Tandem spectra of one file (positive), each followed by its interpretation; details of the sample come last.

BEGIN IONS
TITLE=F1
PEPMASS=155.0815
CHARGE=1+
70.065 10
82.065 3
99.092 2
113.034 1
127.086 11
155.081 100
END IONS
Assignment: [M+H]+ of C7H10N2O2: Cyclo-prolylglycine, O=C1NCC(=O)N2CCCC12, or an isomer much like it. RT 195 s.
Peaks:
  70.065 C4H8N+ loss of C3H3NO2
  82.065 C5H8N+ loss of C2H3NO2
  99.092 C5H11N2+ loss of C2O2
  113.034 C4H5N2O2+ loss of C3H6
  127.086 C6H11N2O+ loss of CO
  155.081 C7H11N2O2+ (precursor)
Structure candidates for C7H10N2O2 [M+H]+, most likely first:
  Cyclo-prolylglycine, O=C1NCC(=O)N2CCCC12, p=0.92
  something else, p=0.08

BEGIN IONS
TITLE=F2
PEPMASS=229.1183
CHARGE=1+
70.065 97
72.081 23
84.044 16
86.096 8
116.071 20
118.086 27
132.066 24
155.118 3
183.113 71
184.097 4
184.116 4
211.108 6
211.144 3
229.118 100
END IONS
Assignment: Ion C10H17N2O4+, likely [M+H]+ of C10H16N2O4; structure open. Likely class: Carboxylic acids and derivatives. RT 198 s.
Peaks:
  70.065 C4H8N+ loss of C6H9NO4
  72.081 C4H10N+ loss of C6H7NO4
  84.044 C4H6NO+ loss of C6H11NO3
  86.096 C5H12N+ loss of C5H5NO4
  116.071 C5H10NO2+ loss of C5H7NO2
  118.086 C5H12NO2+ loss of C5H5NO2
  132.066 C5H10NO3+ loss of C5H7NO
  183.113 C9H15N2O2+ loss of CH2O2
  211.108 C10H15N2O3+ loss of H2O
  229.118 C10H17N2O4+ (precursor)

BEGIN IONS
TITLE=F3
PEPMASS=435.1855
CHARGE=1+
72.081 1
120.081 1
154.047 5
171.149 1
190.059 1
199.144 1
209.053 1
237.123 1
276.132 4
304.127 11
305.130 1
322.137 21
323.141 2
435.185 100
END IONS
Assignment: Ion C18H28N4NaO7+, likely [M+Na]+ of C18H28N4O7; structure open. RT 199 s.
Peaks:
  154.047 C5H9NNaO3+
  171.149 C9H19N2O+
  190.059 C7H9N3NaO2+
  209.053 C7H10N2NaO4+
  276.132 C12H19N3NaO3+ loss of C6H9NO4
  304.127 C13H19N3NaO4+ loss of C5H9NO3
  322.137 C13H21N3NaO5+ loss of C5H7NO2
  435.185 C18H28N4NaO7+ (precursor)

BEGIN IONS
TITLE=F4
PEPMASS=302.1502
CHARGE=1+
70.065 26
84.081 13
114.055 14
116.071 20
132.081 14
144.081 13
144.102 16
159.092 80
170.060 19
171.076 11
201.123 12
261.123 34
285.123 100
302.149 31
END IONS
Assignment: Composition C16H20N3O3+; not identified further. Likely class: Carboxylic acids and derivatives. RT 206 s.
Peaks:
  70.065 C4H8N+
  84.081 C5H10N+
  114.055 C5H8NO2+ loss of C11H12N2O
  116.071 C5H10NO2+ loss of C11H10N2O
  132.081 C9H10N+ loss of C7H10N2O3
  144.081 C10H10N+ loss of C6H10N2O3
  144.102 C7H14NO2+ loss of C9H6N2O
  159.092 C10H11N2+ loss of C6H9NO3
  170.060 C11H8NO+ loss of C5H12N2O2
  171.076 C7H11N2O3+ loss of C9H9N
  261.123 C14H17N2O3+ loss of C2H3N
  285.123 C16H17N2O3+ loss of NH3
  302.149 C16H20N3O3+ (precursor)

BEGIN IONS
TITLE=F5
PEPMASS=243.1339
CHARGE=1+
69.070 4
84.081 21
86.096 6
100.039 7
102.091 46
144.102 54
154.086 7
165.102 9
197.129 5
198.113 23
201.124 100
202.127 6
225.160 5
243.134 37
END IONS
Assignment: Composition C11H19N2O4+; not identified further. RT 210 s.
Peaks:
  84.081 C5H10N+ loss of C6H9NO4
  86.096 C5H12N+ loss of C6H7NO4
  100.039 C4H6NO2+ loss of C7H13NO2
  102.091 C5H12NO+ loss of C6H7NO3
  144.102 C7H14NO2+ loss of C4H5NO2
  154.086 C8H12NO2+ loss of C3H7NO2
  165.102 C9H13N2O+ loss of C2H6O3
  197.129 C10H17N2O2+ loss of CH2O2
  198.113 C10H16NO3+ loss of CH3NO
  201.124 C9H17N2O3+ loss of C2H2O
  243.134 C11H19N2O4+ (precursor)

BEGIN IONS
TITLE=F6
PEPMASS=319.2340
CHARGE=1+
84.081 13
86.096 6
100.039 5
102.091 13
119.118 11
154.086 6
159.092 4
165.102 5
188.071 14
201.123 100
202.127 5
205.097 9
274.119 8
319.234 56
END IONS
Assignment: Composition C14H31N4O4+; not identified further. Possibly formed in the source. RT 210 s.
Peaks:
  84.081 C5H10N+
  86.096 C5H12N+
  100.039 C4H6NO2+
  102.091 C5H12NO+
  119.118 C5H15N2O+
  154.086 C8H12NO2+ loss of C6H19N3O2
  165.102 C9H13N2O+ loss of C5H18N2O3
  201.123 C9H17N2O3+ loss of C5H14N2O
  319.234 C14H31N4O4+ (precursor)

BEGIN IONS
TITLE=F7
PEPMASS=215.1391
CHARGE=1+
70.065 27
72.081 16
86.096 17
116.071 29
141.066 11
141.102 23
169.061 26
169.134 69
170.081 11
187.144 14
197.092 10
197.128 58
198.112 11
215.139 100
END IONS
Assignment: Ion C10H19N2O3+, likely [M+H]+ of C10H18N2O3; structure open. RT 211 s.
Peaks:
  70.065 C4H8N+ loss of C6H11NO3
  72.081 C4H10N+ loss of C6H9NO3
  86.096 C5H12N+ loss of C5H7NO3
  116.071 C5H10NO2+ loss of C5H9NO
  141.066 C6H9N2O2+ loss of C4H10O
  141.102 C7H13N2O+ loss of C3H6O2
  169.134 C9H17N2O+ loss of CH2O2
  170.081 C8H12NO3+ loss of C2H7N
  187.144 C9H19N2O2+ loss of CO
  197.128 C10H17N2O2+ loss of H2O
  198.112 C10H16NO3+ loss of NH3
  215.139 C10H19N2O3+ (precursor)

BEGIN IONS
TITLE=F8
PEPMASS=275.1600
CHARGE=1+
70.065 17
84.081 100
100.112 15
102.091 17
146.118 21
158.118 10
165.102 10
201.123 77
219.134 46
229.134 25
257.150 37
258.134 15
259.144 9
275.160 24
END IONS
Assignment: Ion C12H23N2O5+, likely [M+H]+ of C12H22N2O5; structure open. RT 214 s.
Peaks:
  70.065 C4H8N+
  84.081 C5H10N+ loss of C7H13NO5
  100.112 C6H14N+ loss of C6H9NO5
  102.091 C5H12NO+ loss of C7H11NO4
  146.118 C7H16NO2+ loss of C5H7NO3
  158.118 C8H16NO2+ loss of C4H7NO3
  165.102 C9H13N2O+ loss of C3H10O4
  201.123 C9H17N2O3+ loss of C3H6O2
  219.134 C9H19N2O4+ loss of C3H4O
  257.150 C12H21N2O4+ loss of H2O
  258.134 C12H20NO5+ loss of NH3
  275.160 C12H23N2O5+ (precursor)
Structure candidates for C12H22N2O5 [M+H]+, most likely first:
  CCC(=O)N(O)CCCCCNC(=O)CCC(=O)O (in silico), p=0.19
  something else, p=0.81

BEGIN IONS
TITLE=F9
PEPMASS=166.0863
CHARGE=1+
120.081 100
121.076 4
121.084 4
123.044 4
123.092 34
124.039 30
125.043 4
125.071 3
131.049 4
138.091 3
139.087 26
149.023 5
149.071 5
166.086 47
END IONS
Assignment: Composition C9H12NO2+; not identified further. RT 215 s.
Peaks:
  120.081 C8H10N+ loss of CH2O2
  124.039 C6H6NO2+ loss of C3H6
  166.086 C9H12NO2+ (precursor)
Structure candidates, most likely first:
  Cinnamic acid, O=C(O)C=Cc1ccccc1 as [M+NH4]+, p=0.26
  Phenylalanine, NC(Cc1ccccc1)C(=O)O as [M+H]+, p=0.11
  something else, p=0.63

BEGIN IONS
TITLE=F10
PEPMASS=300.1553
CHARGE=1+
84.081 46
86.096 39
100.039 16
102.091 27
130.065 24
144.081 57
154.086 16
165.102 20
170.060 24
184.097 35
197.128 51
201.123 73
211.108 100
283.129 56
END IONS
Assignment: Composition C13H22N3O5+; not identified further. RT 215 s.
Peaks:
  84.081 C5H10N+
  86.096 C5H12N+
  100.039 C4H6NO2+
  102.091 C5H12NO+ loss of C8H10N2O4
  130.065 C9H8N+ loss of C4H14N2O5
  144.081 C10H10N+ loss of C3H12N2O5
  154.086 C8H12NO2+ loss of C5H10N2O3
  165.102 C9H13N2O+ loss of C4H9NO4
  170.060 C11H8NO+ loss of C2H14N2O4
  184.097 C9H14NO3+ loss of C4H8N2O2
  197.128 C10H17N2O2+ loss of C3H5NO3
  201.123 C9H17N2O3+ loss of C4H5NO2
  211.108 C10H15N2O3+ loss of C3H7NO2
  283.129 C13H19N2O5+ loss of NH3

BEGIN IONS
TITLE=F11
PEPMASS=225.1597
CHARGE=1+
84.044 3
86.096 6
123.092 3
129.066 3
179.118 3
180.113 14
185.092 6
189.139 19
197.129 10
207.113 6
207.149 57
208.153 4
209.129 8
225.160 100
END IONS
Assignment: Composition C12H21N2O2+; not identified further. RT 215 s.
Peaks:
  84.044 C4H6NO+ loss of C8H15NO
  86.096 C5H12N+ loss of C7H9NO2
  123.092 C7H11N2+ loss of C5H10O2
  129.066 C5H9N2O2+ loss of C7H12
  179.118 C10H15N2O+ loss of C2H6O
  189.139 C12H17N2+ loss of 2 H2O
  197.129 C10H17N2O2+ loss of C2H4
  207.149 C12H19N2O+ loss of H2O
  209.129 C11H17N2O2+ loss of CH4
  225.160 C12H21N2O2+ (precursor)

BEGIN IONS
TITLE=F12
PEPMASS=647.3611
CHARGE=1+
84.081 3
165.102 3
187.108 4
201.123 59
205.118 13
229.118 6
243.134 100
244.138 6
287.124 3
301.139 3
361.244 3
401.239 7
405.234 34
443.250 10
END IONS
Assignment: Level 3: related to the [M+H]+ ion of deferoxamine, CC(=O)N(O)CCCCCNC(=O)CCC(=O)N(O)CCCCCNC(=O)CCC(=O)N(O)CCCCCN, with +C3H2O3 (+86.0004 Da). (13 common, 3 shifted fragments) Likely C28H50N6O11, observed as [M+H]+. The formula is firmer than the structure. RT 218 s.
Peaks:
  165.102 C9H13N2O+
  201.123 C9H17N2O3+
  205.118 C8H17N2O4+
  243.134 C11H19N2O4+
  287.124 C12H19N2O6+
  361.244 C16H33N4O5+
  405.234 C17H33N4O7+
  443.250 C20H35N4O7+

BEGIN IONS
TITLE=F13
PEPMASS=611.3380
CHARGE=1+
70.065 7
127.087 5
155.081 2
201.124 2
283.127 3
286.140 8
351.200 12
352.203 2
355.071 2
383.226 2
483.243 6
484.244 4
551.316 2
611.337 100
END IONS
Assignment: Ion C26H48N6NaO9+, likely [M+Na]+ of C26H48N6O9; structure open. Likely class: Fatty Acyls. This ion alone may not settle the call. RT 219 s.
Peaks:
  70.065 C4H8N+
  127.087 C6H11N2O+
  155.081 C7H11N2O2+
  201.124 C9H17N2O3+
  286.140 C12H20N3O5+
  383.226 C16H32N4NaO5+
  483.243 C20H36N4NaO8+ loss of C6H12N2O
  551.316 C24H44N6NaO7+ loss of C2H4O2
  611.337 C26H48N6NaO9+ (precursor)

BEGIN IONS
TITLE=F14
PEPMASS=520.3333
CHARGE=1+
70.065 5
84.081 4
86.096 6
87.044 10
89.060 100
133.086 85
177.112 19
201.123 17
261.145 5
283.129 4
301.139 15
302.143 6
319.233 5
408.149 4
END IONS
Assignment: Composition C22H50NO12+; not identified further. RT 220 s.
Peaks:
  87.044 C4H7O2+
  89.060 C4H9O2+
  133.086 C6H13O3+
  177.112 C8H17O4+

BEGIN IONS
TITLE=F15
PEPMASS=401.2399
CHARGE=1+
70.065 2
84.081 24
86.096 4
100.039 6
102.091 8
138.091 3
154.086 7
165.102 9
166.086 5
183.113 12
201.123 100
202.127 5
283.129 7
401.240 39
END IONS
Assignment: Formula C18H32N4O6, ion [M+H]+. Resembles Bisucaberin (N1CCCCCN(O)C(=O)CCC(=O)NCCCCCN(O)C(=O)CCC1=O) but not peak for peak; possibly an isomer. RT 221 s.
Peaks:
  100.039 C4H6NO2+
  138.091 C8H12NO+
  154.086 C8H12NO2+
  165.102 C9H13N2O+
  166.086 C9H12NO2+
  183.113 C9H15N2O2+
  201.123 C9H17N2O3+
  283.129 C13H19N2O5+ loss of C5H14N2O
  401.240 C18H33N4O6+ (precursor)

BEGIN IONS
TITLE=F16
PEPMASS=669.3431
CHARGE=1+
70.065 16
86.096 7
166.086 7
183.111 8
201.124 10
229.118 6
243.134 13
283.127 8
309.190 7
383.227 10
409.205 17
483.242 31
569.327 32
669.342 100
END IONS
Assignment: Ion C28H50N6NaO11+, likely [M+Na]+ of C28H50N6O11; structure open. This ion alone may not settle the call. RT 222 s.
Peaks:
  70.065 C4H8N+
  86.096 C5H12N+
  166.086 C9H12NO2+
  183.111 C7H16N2NaO2+
  201.124 C9H17N2O3+
  229.118 C10H17N2O4+
  243.134 C11H19N2O4+
  483.242 C20H36N4NaO8+ loss of C8H14N2O3
  569.327 C24H46N6NaO8+ loss of C4H4O3
  669.342 C28H50N6NaO11+ (precursor)

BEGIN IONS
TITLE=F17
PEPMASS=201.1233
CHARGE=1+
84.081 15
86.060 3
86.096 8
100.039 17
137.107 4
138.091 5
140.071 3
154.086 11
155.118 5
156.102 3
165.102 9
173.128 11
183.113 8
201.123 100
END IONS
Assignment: Composition C9H17N2O3+; not identified further. Possibly formed in the source. RT 222 s.
Peaks:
  84.081 C5H10N+ loss of C4H7NO3
  86.060 C4H8NO+ loss of C5H9NO2
  86.096 C5H12N+ loss of C4H5NO3
  100.039 C4H6NO2+ loss of C5H11NO
  137.107 C8H13N2+ loss of CH2O2 + H2O
  138.091 C8H12NO+ loss of CH5NO2
  140.071 C7H10NO2+ loss of C2H7NO
  154.086 C8H12NO2+ loss of CH5NO
  155.118 C8H15N2O+ loss of CH2O2
  156.102 C8H14NO2+ loss of CH3NO
  165.102 C9H13N2O+ loss of 2 H2O
  173.128 C8H17N2O2+ loss of CO
  183.113 C9H15N2O2+ loss of H2O
  201.123 C9H17N2O3+ (precursor)

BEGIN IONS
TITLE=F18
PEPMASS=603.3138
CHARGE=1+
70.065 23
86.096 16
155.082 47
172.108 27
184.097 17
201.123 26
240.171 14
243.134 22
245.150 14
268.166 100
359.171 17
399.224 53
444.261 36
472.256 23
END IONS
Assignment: Ion C29H43N6O8+, likely [M+H]+ of C29H42N6O8; structure open. RT 223 s.
Peaks:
  70.065 C4H8N+
  86.096 C5H12N+
  155.082 C7H11N2O2+
  172.108 C7H14N3O2+
  184.097 C9H14NO3+
  201.123 C9H17N2O3+
  240.171 C12H22N3O2+
  243.134 C11H19N2O4+
  245.150 C11H21N2O4+
  268.166 C13H22N3O3+
  399.224 C18H31N4O6+
  444.261 C23H34N5O4+ loss of C6H9NO4
  472.256 C24H34N5O5+ loss of C5H9NO3

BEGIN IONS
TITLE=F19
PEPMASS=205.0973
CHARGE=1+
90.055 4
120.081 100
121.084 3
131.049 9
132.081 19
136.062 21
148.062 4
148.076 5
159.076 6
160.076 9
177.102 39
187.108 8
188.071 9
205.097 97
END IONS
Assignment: Ion C11H13N2O2+, likely [M+H]+ of C11H12N2O2; structure open. RT 225 s.
Peaks:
  120.081 C8H10N+ loss of C3H3NO2
  131.049 C9H7O+ loss of C2H6N2O
  132.081 C9H10N+ loss of C2H3NO2
  148.076 C9H10NO+ loss of C2H3NO
  160.076 C10H10NO+ loss of CH3NO
  177.102 C10H13N2O+ loss of CO
  188.071 C11H10NO2+ loss of NH3
  205.097 C11H13N2O2+ (precursor)
Structure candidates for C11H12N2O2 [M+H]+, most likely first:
  O=C1CNC(=O)C(Cc2ccccc2)N1, p=0.30
  2-(aminomethyl)-4-benzyl-4H-1,3-oxazol-5-one, NCC1=NC(Cc2ccccc2)C(=O)O1, p=0.04
  something else, p=0.66

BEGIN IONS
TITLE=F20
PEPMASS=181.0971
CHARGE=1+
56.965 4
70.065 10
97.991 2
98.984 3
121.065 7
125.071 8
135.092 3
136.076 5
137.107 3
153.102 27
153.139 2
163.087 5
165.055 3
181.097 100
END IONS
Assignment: Composition C9H13N2O2+; not identified further. RT 227 s.
Peaks:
  70.065 C4H8N+ loss of C5H5NO2
  121.065 C8H9O+ loss of CH4N2O
  125.071 C6H9N2O+ loss of C3H4O
  135.092 C8H11N2+ loss of CH2O2
  136.076 C8H10NO+ loss of CH3NO
  137.107 C8H13N2+ loss of CO2
  153.102 C8H13N2O+ loss of CO
  163.087 C9H11N2O+ loss of H2O
  181.097 C9H13N2O2+ (precursor)

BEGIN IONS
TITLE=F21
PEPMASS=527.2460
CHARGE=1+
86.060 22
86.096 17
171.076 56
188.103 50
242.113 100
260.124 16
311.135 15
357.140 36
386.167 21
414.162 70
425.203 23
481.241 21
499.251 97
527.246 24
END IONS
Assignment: Ion C22H35N6O9+, likely [M+H]+ of C22H34N6O9; structure open. RT 228 s.
Peaks:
  86.060 C4H8NO+
  86.096 C5H12N+
  171.076 C7H11N2O3+
  188.103 C7H14N3O3+
  242.113 C10H16N3O4+
  260.124 C10H18N3O5+
  311.135 C13H19N4O5+
  357.140 C14H21N4O7+ loss of C8H14N2O2
  386.167 C15H24N5O7+ loss of C7H11NO2
  414.162 C16H24N5O8+ loss of C6H11NO
  425.203 C19H29N4O7+ loss of C3H6N2O2
  481.241 C21H33N6O7+ loss of CH2O2
  499.251 C21H35N6O8+ loss of CO
  527.246 C22H35N6O9+ (precursor)

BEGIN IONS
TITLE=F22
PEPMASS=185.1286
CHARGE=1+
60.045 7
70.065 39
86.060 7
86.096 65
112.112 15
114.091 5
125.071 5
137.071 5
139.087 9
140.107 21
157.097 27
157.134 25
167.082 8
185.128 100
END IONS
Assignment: Composition C9H17N2O2+; not identified further. Likely class: Carboxylic acids and derivatives. RT 229 s.
Peaks:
  60.045 C2H6NO+ loss of C7H11NO
  70.065 C4H8N+ loss of C5H9NO2
  86.060 C4H8NO+ loss of C5H9NO
  86.096 C5H12N+ loss of C4H5NO2
  112.112 C7H14N+ loss of C2H3NO2
  114.091 C6H12NO+ loss of C3H5NO
  125.071 C6H9N2O+ loss of C3H8O
  137.071 C7H9N2O+ loss of C2H8O
  139.087 C7H11N2O+ loss of C2H6O
  140.107 C8H14NO+ loss of CH3NO
  157.097 C7H13N2O2+ loss of C2H4
  157.134 C8H17N2O+ loss of CO
  185.128 C9H17N2O2+ (precursor)

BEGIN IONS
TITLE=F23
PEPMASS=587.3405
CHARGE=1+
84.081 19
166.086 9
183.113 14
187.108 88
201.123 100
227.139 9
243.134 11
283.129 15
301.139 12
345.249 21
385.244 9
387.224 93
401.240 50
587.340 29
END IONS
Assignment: Level 2: desmethylenylnocardamine | C26H46N6O9 | [M+H]+ | N1CCCCCN(O)C(=O)CCC(=O)NCCCCCN(O)C(=O)CCC(=O)NCCCCN(O)C(=O)CCC1=O. (Phenylpropanoids and polyketides / Macrolactams). RT 230 s.
Peaks:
  84.081 C5H10N+
  166.086 C9H12NO2+
  183.113 C9H15N2O2+
  187.108 C8H15N2O3+
  201.123 C9H17N2O3+
  283.129 C13H19N2O5+
  301.139 C13H21N2O6+
  387.224 C17H31N4O6+
  401.240 C18H33N4O6+ loss of C8H14N2O3
  587.340 C26H47N6O9+ (precursor)

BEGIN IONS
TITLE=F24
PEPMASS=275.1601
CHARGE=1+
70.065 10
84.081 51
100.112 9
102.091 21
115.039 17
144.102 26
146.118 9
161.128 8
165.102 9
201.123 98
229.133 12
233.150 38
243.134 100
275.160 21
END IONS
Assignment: Ion C12H23N2O5+, likely [M+H]+ of C12H22N2O5; structure open. RT 235 s.
Peaks:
  70.065 C4H8N+
  84.081 C5H10N+ loss of C7H13NO5
  100.112 C6H14N+ loss of C6H9NO5
  102.091 C5H12NO+ loss of C7H11NO4
  115.039 C5H7O3+ loss of C7H16N2O2
  144.102 C7H14NO2+ loss of C5H9NO3
  146.118 C7H16NO2+ loss of C5H7NO3
  161.128 C7H17N2O2+ loss of C5H6O3
  165.102 C9H13N2O+ loss of C3H10O4
  201.123 C9H17N2O3+ loss of C3H6O2
  233.150 C10H21N2O4+ loss of C2H2O
  243.134 C11H19N2O4+ loss of CH4O
  275.160 C12H23N2O5+ (precursor)
Structure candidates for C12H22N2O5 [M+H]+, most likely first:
  COC(=O)CCC(=O)NCCCCCN(O)C(C)=O (in silico), p=0.18
  something else, p=0.82

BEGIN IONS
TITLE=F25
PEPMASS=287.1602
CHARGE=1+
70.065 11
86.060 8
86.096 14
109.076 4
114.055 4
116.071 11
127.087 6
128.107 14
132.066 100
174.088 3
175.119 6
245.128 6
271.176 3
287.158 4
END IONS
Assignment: Ion C13H23N2O5+, likely [M+H]+ of C13H22N2O5; structure open. Likely class: Carboxylic acids and derivatives. RT 236 s.
Peaks:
  70.065 C4H8N+
  86.060 C4H8NO+
  86.096 C5H12N+
  116.071 C5H10NO2+ loss of C8H13NO3
  127.087 C6H11N2O+ loss of C7H12O4
  128.107 C7H14NO+ loss of C6H9NO4
  132.066 C5H10NO3+ loss of C8H13NO2
  287.158 C13H23N2O5+ (precursor)
Structure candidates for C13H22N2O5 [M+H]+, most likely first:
  CCC(C)C(NC(C)=O)C(=O)N1CC(O)CC1C(=O)O (in silico), p=0.09
  CCCCC(NC(C)=O)C(=O)N1CC(O)CC1C(=O)O, p=0.06
  CC(=O)NC(CC(C)C)C(=O)N1CC(O)CC1C(=O)O (in silico), p=0.06
  CC(=O)NC(C(=O)N1CC(O)CC1C(=O)O)C(C)(C)C, p=0.03
  something else, p=0.76

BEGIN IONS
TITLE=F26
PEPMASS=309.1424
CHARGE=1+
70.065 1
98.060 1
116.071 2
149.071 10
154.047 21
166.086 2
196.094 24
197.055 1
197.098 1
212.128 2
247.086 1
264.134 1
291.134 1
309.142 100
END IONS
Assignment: Ion C13H22N2NaO5+, likely [M+Na]+ of C13H22N2O5; structure open. Likely class: Carboxylic acids and derivatives. This ion alone may not settle the call. RT 236 s.
Peaks:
  116.071 C5H10NO2+ loss of C8H12NNaO3
  149.071 C8H9N2O+ loss of C5H13NaO4
  154.047 C5H9NNaO3+ loss of C8H13NO2
  166.086 C9H12NO2+ loss of C4H10NNaO3
  196.094 C8H15NNaO3+ loss of C5H7NO2
  197.055 C8H9N2O4+ loss of C5H13NaO
  212.128 C11H18NO3+ loss of C2H4NNaO2
  309.142 C13H22N2NaO5+ (precursor)

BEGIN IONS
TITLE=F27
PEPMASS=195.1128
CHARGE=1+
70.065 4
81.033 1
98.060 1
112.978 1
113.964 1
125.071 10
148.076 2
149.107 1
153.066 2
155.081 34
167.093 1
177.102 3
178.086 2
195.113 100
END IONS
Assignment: Ion C10H15N2O2+, likely [M+H]+ of C10H14N2O2; structure open. Likely class: Carboxylic acids and derivatives. RT 238 s.
Peaks:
  70.065 C4H8N+ loss of C6H7NO2
  125.071 C6H9N2O+ loss of C4H6O
  148.076 C9H10NO+ loss of CH5NO
  153.066 C7H9N2O2+ loss of C3H6
  155.081 C7H11N2O2+ loss of C3H4
  177.102 C10H13N2O+ loss of H2O
  178.086 C10H12NO2+ loss of NH3
  195.113 C10H15N2O2+ (precursor)
Structure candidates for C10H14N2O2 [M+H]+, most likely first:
  O=C1C2CCCN2C(=O)C2CCCN12, p=0.27
  C=CCC1NC(=O)C2CCCN2C1=O, p=0.15
  C=CCN1CC(=O)N2CCCC2C1=O, p=0.07
  CC(C)=C1NC(=O)C2CCCN2C1=O (in silico), p=0.03
  something else, p=0.48

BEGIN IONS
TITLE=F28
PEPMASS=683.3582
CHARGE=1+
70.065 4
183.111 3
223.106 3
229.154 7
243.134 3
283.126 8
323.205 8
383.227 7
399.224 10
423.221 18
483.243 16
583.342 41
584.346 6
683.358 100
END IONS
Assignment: Ion C29H52N6NaO11+, likely [M+Na]+ of C29H52N6O11; structure open. Likely class: Fatty Acyls. RT 245 s.
Peaks:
  70.065 C4H8N+
  183.111 C7H16N2NaO2+
  223.106 C9H16N2NaO3+
  229.154 C11H21N2O3+
  243.134 C11H19N2O4+
  283.126 C11H20N2NaO5+
  399.224 C18H31N4O6+
  483.243 C20H36N4NaO8+
  583.342 C25H48N6NaO8+ loss of C4H4O3
  683.358 C29H52N6NaO11+ (precursor)
Structure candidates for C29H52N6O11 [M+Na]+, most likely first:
  N-Succinyldesferrioxamine B, CC(=O)N(O)CCCCCNC(=O)CCC(=O)N(O)CCCCCNC(=O)CCC(=O)N(O)CCCCCNC(=O)CCC(=O)O, p=0.31
  Fulvivirgamide B2, CC(=O)NCCCCCN(O)C(=O)CCC(=O)NCCCCCN(O)C(=O)CCC(=O)NCCCCCN(O)C(=O)CCC(=O)O, p=0.05
  something else, p=0.64

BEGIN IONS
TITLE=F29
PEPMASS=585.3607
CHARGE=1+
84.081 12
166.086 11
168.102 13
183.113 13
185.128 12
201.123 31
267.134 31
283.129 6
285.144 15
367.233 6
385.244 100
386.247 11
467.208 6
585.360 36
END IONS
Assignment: [M+H]+, C27H48N6O8, C1(=O)CCC(=O)NCCCCCNC(=O)CCC(=O)N(O)CCCCCNC(=O)CCC(=O)N(O)CCCCCN1, dehydroxynocardamine [level 2]. RT 246 s.
Peaks:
  84.081 C5H10N+
  166.086 C9H12NO2+
  168.102 C9H14NO2+
  183.113 C9H15N2O2+
  185.128 C9H17N2O2+
  201.123 C9H17N2O3+
  267.134 C13H19N2O4+
  283.129 C13H19N2O5+
  285.144 C13H21N2O5+
  385.244 C18H33N4O5+
  585.360 C27H49N6O8+ (precursor)

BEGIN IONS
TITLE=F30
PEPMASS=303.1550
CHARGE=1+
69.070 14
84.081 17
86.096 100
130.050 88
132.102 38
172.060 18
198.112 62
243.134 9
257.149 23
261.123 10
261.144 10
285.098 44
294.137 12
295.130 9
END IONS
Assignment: Ion C13H23N2O6+, likely [M+H]+ of C13H22N2O6; structure open. Likely class: Carboxylic acids and derivatives. RT 250 s.
Peaks:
  69.070 C5H9+
  84.081 C5H10N+
  86.096 C5H12N+
  130.050 C5H8NO3+ loss of C8H15NO3
  132.102 C6H14NO2+ loss of C7H9NO4
  172.060 C7H10NO4+ loss of C6H13NO2
  198.112 C10H16NO3+ loss of C3H7NO3
  243.134 C11H19N2O4+ loss of C2H4O2
  257.149 C12H21N2O4+ loss of CH2O2
  261.144 C11H21N2O5+ loss of C2H2O
Structure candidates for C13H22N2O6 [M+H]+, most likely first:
  CC(=O)NC(CCC(=O)NC(CC(C)C)C(=O)O)C(=O)O (in silico), p=0.19
  something else, p=0.81

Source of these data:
Organism: Micromonospora chokoriensis
Acquired on: Q Exactive
Preparation in this study: Bligh and Dyer liquid-liquid extraction of agar-grown cultures; dried lower layer reconstituted in methanol; LC-MS/MS on Q Exactive.
Run details: method: Q Exactive; medium: A1 agar; extract: Bligh and Dyer extraction, lower layer, methanol reconstituted
Data set: Micromonospora DesFerrioxamines
